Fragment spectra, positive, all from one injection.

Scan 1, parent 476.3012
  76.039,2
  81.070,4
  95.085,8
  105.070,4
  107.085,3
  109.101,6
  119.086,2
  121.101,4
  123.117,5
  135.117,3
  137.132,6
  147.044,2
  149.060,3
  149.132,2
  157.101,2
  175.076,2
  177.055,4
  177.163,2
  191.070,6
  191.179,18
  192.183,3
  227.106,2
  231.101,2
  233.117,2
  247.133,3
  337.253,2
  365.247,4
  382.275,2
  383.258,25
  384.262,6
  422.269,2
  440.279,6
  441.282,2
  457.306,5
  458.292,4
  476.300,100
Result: Composition C27H42NO6+; not identified further. Estimated probability 0.96. Retention 7.3 min.
Annotated peaks: 476.300: C27H42NO6+ precursor | 458.292: C27H40NO5+ (H2O lost) | 440.279: C27H38NO4+ (2 H2O lost) | 422.269: C27H36NO3+ (3 H2O lost) | 383.258: C25H35O3+ (C2H7NO3 lost) | 382.275: C25H36NO2+ (C2H6O4 lost) | 365.247: C25H33O2+ (C2H9NO4 lost) | 337.253: C24H33O+ (C3H9NO5 lost) | 247.133: C15H19O3+ | 233.117: C14H17O3+ | 231.101: C14H15O3+ | 227.106: C15H15O2+ | 191.070: C11H11O3+ | 177.163: C13H21+ | 177.055: C10H9O3+ | 175.076: C11H11O2+ | 157.101: C12H13+ | 149.132: C11H17+ | 149.060: C9H9O2+ | 147.044: C9H7O2+ | 137.132: C10H17+ | 135.117: C10H15+ | 123.117: C9H15+ | 121.101: C9H13+ | 119.086: C9H11+ | 109.101: C8H13+ | 107.085: C8H11+ | 105.070: C8H9+ | 95.085: C7H11+ | 81.070: C6H9+ | 76.039: C2H6NO2+

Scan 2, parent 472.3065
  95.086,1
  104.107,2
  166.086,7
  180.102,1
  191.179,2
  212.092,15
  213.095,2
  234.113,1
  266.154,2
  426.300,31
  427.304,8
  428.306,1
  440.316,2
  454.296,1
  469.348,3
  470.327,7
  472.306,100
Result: C28H42NO5+; most likely C28H41NO5 as [M+H]+. No structure assigned. Estimated probability 0.90. Retention 9.2 min.
Annotated peaks: 472.306: C28H42NO5+ precursor | 454.296: C28H40NO4+ (H2O lost) | 426.300: C27H40NO3+ (CH2O2 lost) | 266.154: C18H20NO+ | 234.113: C13H16NO3+ | 212.092: C10H14NO4+ | 180.102: C10H14NO2+ | 166.086: C9H12NO2+ | 104.107: C5H14NO+ | 95.086: C7H11+

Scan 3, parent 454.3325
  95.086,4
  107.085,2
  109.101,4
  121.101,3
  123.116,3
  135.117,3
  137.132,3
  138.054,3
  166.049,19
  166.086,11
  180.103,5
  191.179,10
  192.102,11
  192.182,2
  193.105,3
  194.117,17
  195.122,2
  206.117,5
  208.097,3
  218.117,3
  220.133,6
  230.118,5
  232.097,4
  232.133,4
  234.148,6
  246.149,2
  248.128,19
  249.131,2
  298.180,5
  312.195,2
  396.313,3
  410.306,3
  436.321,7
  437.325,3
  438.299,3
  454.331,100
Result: Formula only (level 4): ion C29H44NO3+; adduct uncertain. Retention 7.9 min.
Annotated peaks: 454.331: C29H44NO3+ precursor | 438.299: C28H40NO3+ (CH4 lost) | 436.321: C29H42NO2+ (H2O lost) | 410.306: C27H40NO2+ (C2H4O lost) | 312.195: C20H26NO2+ (C9H18O lost) | 298.180: C19H24NO2+ (C10H20O lost) | 248.128: C14H18NO3+ | 246.149: C15H20NO2+ | 234.148: C14H20NO2+ | 232.133: C14H18NO2+ | 232.097: C13H14NO3+ | 230.118: C14H16NO2+ | 220.133: C13H18NO2+ | 218.117: C13H16NO2+ | 208.097: C11H14NO3+ | 206.117: C12H16NO2+ | 194.117: C11H16NO2+ | 192.102: C11H14NO2+ | 166.086: C9H12NO2+ | 166.049: C8H8NO3+ | 138.054: C7H8NO2+ | 137.132: C10H17+ | 135.117: C10H15+ | 123.116: C9H15+ | 121.101: C9H13+ | 109.101: C8H13+ | 107.085: C8H11+ | 95.086: C7H11+

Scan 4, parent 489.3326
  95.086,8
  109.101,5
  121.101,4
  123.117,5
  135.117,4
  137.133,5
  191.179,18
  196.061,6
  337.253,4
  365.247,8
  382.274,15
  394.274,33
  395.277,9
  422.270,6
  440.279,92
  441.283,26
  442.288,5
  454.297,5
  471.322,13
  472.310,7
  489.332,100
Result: Composition C28H45N2O5+; not identified further. Estimated probability 0.91. Retention 7.3 min.
Annotated peaks: 489.332: C28H45N2O5+ precursor | 471.322: C28H43N2O4+ (H2O lost) | 454.297: C28H40NO4+ (H2O + NH3 lost) | 440.279: C27H38NO4+ (CH7NO lost) | 422.270: C27H36NO3+ (CH9NO2 lost) | 394.274: C26H36NO2+ (C2H9NO3 lost) | 382.274: C25H36NO2+ (C3H9NO3 lost) | 365.247: C25H33O2+ (C3H12N2O3 lost) | 337.253: C24H33O+ (C4H12N2O4 lost) | 196.061: C9H10NO4+ | 137.133: C10H17+ | 135.117: C10H15+ | 123.117: C9H15+ | 121.101: C9H13+ | 109.101: C8H13+ | 95.086: C7H11+

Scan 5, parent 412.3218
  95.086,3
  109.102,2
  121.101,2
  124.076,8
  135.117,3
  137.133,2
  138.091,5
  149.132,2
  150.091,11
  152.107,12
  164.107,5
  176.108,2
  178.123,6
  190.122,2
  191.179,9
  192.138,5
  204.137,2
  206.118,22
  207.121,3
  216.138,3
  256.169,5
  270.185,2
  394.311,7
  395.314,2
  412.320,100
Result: Composition C27H42NO2+; not identified further. Estimated probability 1.00. Retention 7.6 min.
Annotated peaks: 412.320: C27H42NO2+ precursor | 394.311: C27H40NO+ (H2O lost) | 270.185: C18H24NO+ (C9H18O lost) | 256.169: C17H22NO+ (C10H20O lost) | 216.138: C14H18NO+ (C13H24O lost) | 206.118: C12H16NO2+ | 204.137: C13H18NO+ | 192.138: C12H18NO+ | 190.122: C12H16NO+ | 178.123: C11H16NO+ | 176.108: C11H14NO+ | 164.107: C10H14NO+ | 152.107: C9H14NO+ | 150.091: C9H12NO+ | 149.132: C11H17+ | 138.091: C8H12NO+ | 137.133: C10H17+ | 135.117: C10H15+ | 124.076: C7H10NO+ | 121.101: C9H13+ | 109.102: C8H13+ | 95.086: C7H11+

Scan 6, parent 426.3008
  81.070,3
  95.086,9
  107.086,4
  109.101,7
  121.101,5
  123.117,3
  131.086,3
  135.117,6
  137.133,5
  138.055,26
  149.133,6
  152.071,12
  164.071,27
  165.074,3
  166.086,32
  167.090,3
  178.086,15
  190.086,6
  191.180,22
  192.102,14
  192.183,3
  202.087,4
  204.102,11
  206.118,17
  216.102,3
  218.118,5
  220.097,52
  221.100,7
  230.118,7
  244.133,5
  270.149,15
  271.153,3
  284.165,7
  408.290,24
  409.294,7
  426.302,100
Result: Composition C27H40NO3+; not identified further. Estimated probability 0.99. Retention 7.6 min.
Annotated peaks: 426.302: C27H40NO3+ precursor | 408.290: C27H38NO2+ (H2O lost) | 284.165: C18H22NO2+ (C9H18O lost) | 270.149: C17H20NO2+ (C10H20O lost) | 244.133: C15H18NO2+ (C12H22O lost) | 230.118: C14H16NO2+ (C13H24O lost) | 220.097: C12H14NO3+ | 218.118: C13H16NO2+ | 216.102: C13H14NO2+ | 206.118: C12H16NO2+ | 204.102: C12H14NO2+ | 202.087: C12H12NO2+ | 192.102: C11H14NO2+ | 190.086: C11H12NO2+ | 178.086: C10H12NO2+ | 166.086: C9H12NO2+ | 164.071: C9H10NO2+ | 152.071: C8H10NO2+ | 149.133: C11H17+ | 138.055: C7H8NO2+ | 137.133: C10H17+ | 135.117: C10H15+ | 131.086: C10H11+ | 123.117: C9H15+ | 121.101: C9H13+ | 109.101: C8H13+ | 107.086: C8H11+ | 95.086: C7H11+ | 81.070: C6H9+

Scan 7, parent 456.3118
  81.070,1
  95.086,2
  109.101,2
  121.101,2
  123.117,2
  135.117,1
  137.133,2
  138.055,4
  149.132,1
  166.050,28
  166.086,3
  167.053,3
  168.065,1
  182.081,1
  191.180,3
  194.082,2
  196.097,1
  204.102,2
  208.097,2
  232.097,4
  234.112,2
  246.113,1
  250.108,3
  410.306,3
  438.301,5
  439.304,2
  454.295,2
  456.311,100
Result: Composition C28H42NO4+; not identified further. Estimated probability 0.96. Retention 7.5 min.
Annotated peaks: 456.311: C28H42NO4+ precursor | 438.301: C28H40NO3+ (H2O lost) | 410.306: C27H40NO2+ (CH2O2 lost) | 250.108: C13H16NO4+ | 246.113: C14H16NO3+ | 234.112: C13H16NO3+ | 232.097: C13H14NO3+ | 208.097: C11H14NO3+ | 204.102: C12H14NO2+ | 196.097: C10H14NO3+ | 194.082: C10H12NO3+ | 182.081: C9H12NO3+ | 168.065: C8H10NO3+ | 166.086: C9H12NO2+ | 166.050: C8H8NO3+ | 149.132: C11H17+ | 138.055: C7H8NO2+ | 137.133: C10H17+ | 135.117: C10H15+ | 123.117: C9H15+ | 121.101: C9H13+ | 109.101: C8H13+ | 95.086: C7H11+ | 81.070: C6H9+

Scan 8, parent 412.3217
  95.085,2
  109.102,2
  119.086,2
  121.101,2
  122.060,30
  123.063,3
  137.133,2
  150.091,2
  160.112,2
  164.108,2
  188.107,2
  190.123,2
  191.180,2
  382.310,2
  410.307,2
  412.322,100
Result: Composition C27H42NO2+; not identified further. Estimated probability 0.96. Retention 8.2 min.
Annotated peaks: 412.322: C27H42NO2+ precursor | 382.310: C26H40NO+ (CH2O lost) | 188.107: C12H14NO+ | 160.112: C11H14N+ | 150.091: C9H12NO+ | 137.133: C10H17+ | 122.060: C7H8NO+ | 121.101: C9H13+ | 119.086: C9H11+ | 109.102: C8H13+ | 95.085: C7H11+

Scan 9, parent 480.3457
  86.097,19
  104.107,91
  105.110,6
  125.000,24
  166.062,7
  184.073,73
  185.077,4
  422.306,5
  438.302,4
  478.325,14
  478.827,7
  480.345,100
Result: C24H51NO6P+; most likely C24H50NO6P as [M+H]+. No structure assigned. Likely class: Glycerophospholipids. Estimated probability 0.94. Retention 9.1 min.
Annotated peaks: 480.345: C24H51NO6P+ precursor | 184.073: C5H15NO4P+ | 166.062: C5H13NO3P+ | 125.000: C2H6O4P+ | 104.107: C5H14NO+ | 86.097: C5H12N+

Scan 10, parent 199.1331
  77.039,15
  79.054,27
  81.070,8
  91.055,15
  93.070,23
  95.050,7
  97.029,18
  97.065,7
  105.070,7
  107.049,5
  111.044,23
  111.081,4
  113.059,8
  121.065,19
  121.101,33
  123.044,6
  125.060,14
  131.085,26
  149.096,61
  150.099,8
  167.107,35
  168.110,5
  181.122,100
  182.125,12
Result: Composition C11H19O3+; not identified further. Estimated probability 1.00. Retention 8.5 min.
Annotated peaks: 181.122: C11H17O2+ (H2O lost) | 167.107: C10H15O2+ (CH4O lost) | 149.096: C10H13O+ (CH6O2 lost) | 131.085: C10H11+ (CH8O3 lost) | 125.060: C7H9O2+ (C4H10O lost) | 121.101: C9H13+ (C2H6O3 lost) | 121.065: C8H9O+ (C3H10O2 lost) | 113.059: C6H9O2+ (C5H10O lost) | 111.081: C7H11O+ (C4H8O2 lost) | 111.044: C6H7O2+ (C5H12O lost) | 107.049: C7H7O+ (C4H12O2 lost) | 105.070: C8H9+ (C3H10O3 lost) | 97.065: C6H9O+ (C5H10O2 lost) | 97.029: C5H5O2+ (C6H14O lost) | 95.050: C6H7O+ (C5H12O2 lost) | 93.070: C7H9+ (C4H10O3 lost) | 91.055: C7H7+ (C4H12O3 lost) | 81.070: C6H9+ (C5H10O3 lost) | 79.054: C6H7+ (C5H12O3 lost) | 77.039: C6H5+ (C5H14O3 lost)

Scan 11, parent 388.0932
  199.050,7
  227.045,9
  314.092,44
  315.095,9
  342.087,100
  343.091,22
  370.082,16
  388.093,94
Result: C21H14N3O5+; most likely C21H13N3O5 as [M+H]+. No structure assigned. Estimated probability 0.97. Retention 6.5 min.
Candidates for C21H13N3O5 [M+H]+, with the chance of each: O=C(O)c1cc2c([nH]c3ccc(O)cc32)c(C(=O)c2c[nH]c3ccc(O)cc23)n1 (in silico) 10% | Hyrtioerectine a, O=C(O)C(=O)c1c(-c2c[nH]c3cc(O)ccc23)ncc2[nH]c3ccc(O)cc3c12 5% | O=C(O)C(=O)c1c(-c2cc3ccc(O)cc3[nH]2)ncc2[nH]c3ccc(O)cc3c12 4% | other 81%
Annotated peaks: 388.093: C21H14N3O5+ precursor | 370.082: C21H12N3O4+ (H2O lost) | 342.087: C20H12N3O3+ (CH2O2 lost) | 314.092: C19H12N3O2+ (C2H2O3 lost) | 227.045: C12H7N2O3+ (C9H7NO2 lost) | 199.050: C11H7N2O2+ (C10H7NO3 lost)

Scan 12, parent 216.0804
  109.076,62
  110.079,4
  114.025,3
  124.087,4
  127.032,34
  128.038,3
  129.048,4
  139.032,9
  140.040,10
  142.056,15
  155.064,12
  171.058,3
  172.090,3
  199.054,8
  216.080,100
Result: Composition C8H14N3O2S+; not identified further. Likely class: Carboxylic acids and derivatives. Estimated probability 0.98. Retention 8.0 min.
Annotated peaks: 216.080: C8H14N3O2S+ precursor | 199.054: C8H11N2O2S+ (NH3 lost) | 172.090: C7H14N3S+ (CO2 lost) | 171.058: C7H11N2OS+ (CH3NO lost) | 155.064: C7H11N2S+ (CH3NO2 lost) | 140.040: C6H8N2S+• | 139.032: C6H7N2S+ (C2H7NO2 lost) | 129.048: C5H9N2S+ (C3H5NO2 lost) | 127.032: C5H7N2S+ (C3H7NO2 lost) | 124.087: C6H10N3+ (C2H4O2S lost) | 109.076: C6H9N2+ (C2H5NO2S lost)

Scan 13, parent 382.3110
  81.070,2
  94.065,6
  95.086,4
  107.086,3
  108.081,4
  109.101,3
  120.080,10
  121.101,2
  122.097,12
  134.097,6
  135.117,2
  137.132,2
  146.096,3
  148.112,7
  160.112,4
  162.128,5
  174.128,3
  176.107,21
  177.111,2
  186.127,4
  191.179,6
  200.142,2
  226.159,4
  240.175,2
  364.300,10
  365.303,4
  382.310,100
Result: Composition C26H40NO+; not identified further. Likely class: Prenol lipids. Estimated probability 0.98. Retention 7.9 min.
Annotated peaks: 382.310: C26H40NO+ precursor | 364.300: C26H38N+ (H2O lost) | 240.175: C17H22N+ (C9H18O lost) | 226.159: C16H20N+ (C10H20O lost) | 200.142: C14H18N+ (C12H22O lost) | 186.127: C13H16N+ (C13H24O lost) | 176.107: C11H14NO+ | 174.128: C12H16N+ | 162.128: C11H16N+ | 160.112: C11H14N+ | 148.112: C10H14N+ | 146.096: C10H12N+ | 137.132: C10H17+ | 135.117: C10H15+ | 134.097: C9H12N+ | 122.097: C8H12N+ | 121.101: C9H13+ | 120.080: C8H10N+ | 109.101: C8H13+ | 108.081: C7H10N+ | 107.086: C8H11+ | 95.086: C7H11+ | 94.065: C6H8N+ | 81.070: C6H9+

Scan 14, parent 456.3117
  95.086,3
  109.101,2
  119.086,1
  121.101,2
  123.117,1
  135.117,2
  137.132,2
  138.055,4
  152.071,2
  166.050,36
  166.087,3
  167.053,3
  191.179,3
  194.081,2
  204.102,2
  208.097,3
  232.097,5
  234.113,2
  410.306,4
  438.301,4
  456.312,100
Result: Composition C28H42NO4+; not identified further. Estimated probability 0.96. Retention 8.0 min.
Annotated peaks: 456.312: C28H42NO4+ precursor | 438.301: C28H40NO3+ (H2O lost) | 410.306: C27H40NO2+ (CH2O2 lost) | 234.113: C13H16NO3+ | 232.097: C13H14NO3+ | 208.097: C11H14NO3+ | 204.102: C12H14NO2+ | 194.081: C10H12NO3+ | 166.087: C9H12NO2+ | 166.050: C8H8NO3+ | 152.071: C8H10NO2+ | 138.055: C7H8NO2+ | 137.132: C10H17+ | 135.117: C10H15+ | 123.117: C9H15+ | 121.101: C9H13+ | 119.086: C9H11+ | 109.101: C8H13+ | 95.086: C7H11+

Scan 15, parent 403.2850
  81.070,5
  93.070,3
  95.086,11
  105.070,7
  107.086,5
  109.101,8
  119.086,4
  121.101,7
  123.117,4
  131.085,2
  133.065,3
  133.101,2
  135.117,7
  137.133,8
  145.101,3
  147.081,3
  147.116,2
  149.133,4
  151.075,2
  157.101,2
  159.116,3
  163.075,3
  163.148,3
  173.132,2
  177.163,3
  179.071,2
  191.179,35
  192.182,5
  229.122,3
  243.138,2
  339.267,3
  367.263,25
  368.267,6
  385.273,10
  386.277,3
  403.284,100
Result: C25H39O4+; most likely C25H38O4 as [M+H]+. No structure assigned. Estimated probability 0.85. Retention 9.3 min.
Annotated peaks: 403.284: C25H39O4+ precursor | 385.273: C25H37O3+ (H2O lost) | 367.263: C25H35O2+ (2 H2O lost) | 339.267: C24H35O+ (CH2O2 + H2O lost) | 243.138: C16H19O2+ (C9H20O2 lost) | 229.122: C15H17O2+ (C10H22O2 lost) | 179.071: C10H11O3+ | 177.163: C13H21+ | 173.132: C13H17+ | 163.148: C12H19+ | 163.075: C10H11O2+ | 159.116: C12H15+ | 157.101: C12H13+ | 151.075: C9H11O2+ | 149.133: C11H17+ | 147.116: C11H15+ | 147.081: C10H11O+ | 145.101: C11H13+ | 137.133: C10H17+ | 135.117: C10H15+ | 133.101: C10H13+ | 133.065: C9H9O+ | 131.085: C10H11+ | 123.117: C9H15+ | 121.101: C9H13+ | 119.086: C9H11+ | 109.101: C8H13+ | 107.086: C8H11+ | 105.070: C8H9+ | 95.086: C7H11+ | 93.070: C7H9+ | 81.070: C6H9+

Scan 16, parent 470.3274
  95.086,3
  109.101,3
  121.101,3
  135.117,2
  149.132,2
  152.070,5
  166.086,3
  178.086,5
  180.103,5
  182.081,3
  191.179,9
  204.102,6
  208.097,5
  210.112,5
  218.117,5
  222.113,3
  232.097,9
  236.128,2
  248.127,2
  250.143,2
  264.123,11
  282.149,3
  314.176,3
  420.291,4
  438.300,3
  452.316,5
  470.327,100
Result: Ion formula probably C29H44NO4+. Estimated probability 0.68. Retention 6.9 min.
Annotated peaks: 470.327: C29H44NO4+ precursor | 452.316: C29H42NO3+ (H2O lost) | 438.300: C28H40NO3+ (CH4O lost) | 420.291: C28H38NO2+ (CH6O2 lost) | 282.149: C18H20NO2+ (C11H24O2 lost) | 264.123: C14H18NO4+ | 250.143: C14H20NO3+ | 248.127: C14H18NO3+ | 236.128: C13H18NO3+ | 232.097: C13H14NO3+ | 222.113: C12H16NO3+ | 218.117: C13H16NO2+ | 210.112: C11H16NO3+ | 208.097: C11H14NO3+ | 204.102: C12H14NO2+ | 182.081: C9H12NO3+ | 178.086: C10H12NO2+ | 166.086: C9H12NO2+ | 152.070: C8H10NO2+ | 149.132: C11H17+ | 135.117: C10H15+ | 121.101: C9H13+ | 109.101: C8H13+ | 95.086: C7H11+

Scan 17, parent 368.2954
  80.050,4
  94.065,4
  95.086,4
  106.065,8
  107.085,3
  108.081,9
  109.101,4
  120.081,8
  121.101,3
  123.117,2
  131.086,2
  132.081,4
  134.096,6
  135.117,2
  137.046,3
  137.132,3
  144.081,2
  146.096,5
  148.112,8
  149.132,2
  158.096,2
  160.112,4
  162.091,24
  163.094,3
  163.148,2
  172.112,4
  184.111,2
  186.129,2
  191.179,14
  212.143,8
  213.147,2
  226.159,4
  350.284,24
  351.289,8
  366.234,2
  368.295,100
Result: C25H38NO+; most likely C25H37NO as [M+H]+. No structure assigned. Estimated probability 0.85. Retention 7.7 min.
Candidates for C25H37NO [M+H]+, with the chance of each: CC1(C)CCCC2(C)C1CCC1(C)C3CCc4c[nH]cc4C3(C)C(=O)CC21 (in silico) 13% | other 87%
Annotated peaks: 368.295: C25H38NO+ precursor | 350.284: C25H36N+ (H2O lost) | 226.159: C16H20N+ (C9H18O lost) | 212.143: C15H18N+ (C10H20O lost) | 184.111: C13H14N+ (C12H24O lost) | 172.112: C12H14N+ (C13H24O lost) | 163.148: C12H19+ | 162.091: C10H12NO+ | 160.112: C11H14N+ | 158.096: C11H12N+ | 149.132: C11H17+ | 148.112: C10H14N+ | 146.096: C10H12N+ | 144.081: C10H10N+ | 137.132: C10H17+ | 135.117: C10H15+ | 134.096: C9H12N+ | 132.081: C9H10N+ | 131.086: C10H11+ | 123.117: C9H15+ | 121.101: C9H13+ | 120.081: C8H10N+ | 109.101: C8H13+ | 108.081: C7H10N+ | 107.085: C8H11+ | 106.065: C7H8N+ | 95.086: C7H11+ | 94.065: C6H8N+ | 80.050: C5H6N+

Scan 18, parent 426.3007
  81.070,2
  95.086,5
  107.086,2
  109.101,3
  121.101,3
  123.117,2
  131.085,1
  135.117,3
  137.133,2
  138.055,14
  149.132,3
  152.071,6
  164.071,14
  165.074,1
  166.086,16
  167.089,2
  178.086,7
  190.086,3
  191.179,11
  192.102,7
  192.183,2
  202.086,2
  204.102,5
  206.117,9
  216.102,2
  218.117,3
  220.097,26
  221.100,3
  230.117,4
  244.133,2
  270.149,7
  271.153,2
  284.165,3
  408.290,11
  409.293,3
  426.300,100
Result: Composition C27H40NO3+; not identified further. Estimated probability 0.99. Retention 6.9 min.
Annotated peaks: 426.300: C27H40NO3+ precursor | 408.290: C27H38NO2+ (H2O lost) | 284.165: C18H22NO2+ (C9H18O lost) | 270.149: C17H20NO2+ (C10H20O lost) | 244.133: C15H18NO2+ (C12H22O lost) | 230.117: C14H16NO2+ (C13H24O lost) | 220.097: C12H14NO3+ | 218.117: C13H16NO2+ | 216.102: C13H14NO2+ | 206.117: C12H16NO2+ | 204.102: C12H14NO2+ | 202.086: C12H12NO2+ | 192.102: C11H14NO2+ | 190.086: C11H12NO2+ | 178.086: C10H12NO2+ | 166.086: C9H12NO2+ | 164.071: C9H10NO2+ | 152.071: C8H10NO2+ | 149.132: C11H17+ | 138.055: C7H8NO2+ | 137.133: C10H17+ | 135.117: C10H15+ | 131.085: C10H11+ | 123.117: C9H15+ | 121.101: C9H13+ | 109.101: C8H13+ | 107.086: C8H11+ | 95.086: C7H11+ | 81.070: C6H9+

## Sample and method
Species: Hyrtios (sponge)
Material: frozen sponge tissue
Method: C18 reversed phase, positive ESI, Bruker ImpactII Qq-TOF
Setting: Solomon Islands
Extract: dichloromethane-methanol (1:1)
Project: Mass spec data for marine sponges of disparate phylogeny
